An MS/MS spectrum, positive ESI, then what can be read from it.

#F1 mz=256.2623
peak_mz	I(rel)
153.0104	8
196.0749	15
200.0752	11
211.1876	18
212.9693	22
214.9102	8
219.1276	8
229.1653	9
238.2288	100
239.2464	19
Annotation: The ion is C16H34NO+. Confidence 0.91. Observed at 2.1 min.

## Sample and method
Species: Mus musculus
Acquired on: LTQ Orbitrap Velos Pro
Preparation in this study: Lung homogenized in ammonium bicarbonate; MPLEx chloroform/methanol extraction, lipid (organic) phase analysed by LC-MS/MS on LTQ Orbitrap Velos Pro, positive mode.
Study design: Lipidomics of mouse lung after infection with wild-type or mutant H7N9 influenza virus, compared with mock inoculation. Lungs were collected at 1, 2, 4 and 7 days after infection with about 5 biological replicates per group.
Time: 2 days
Method: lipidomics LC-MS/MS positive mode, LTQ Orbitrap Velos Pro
Material: lung
Title: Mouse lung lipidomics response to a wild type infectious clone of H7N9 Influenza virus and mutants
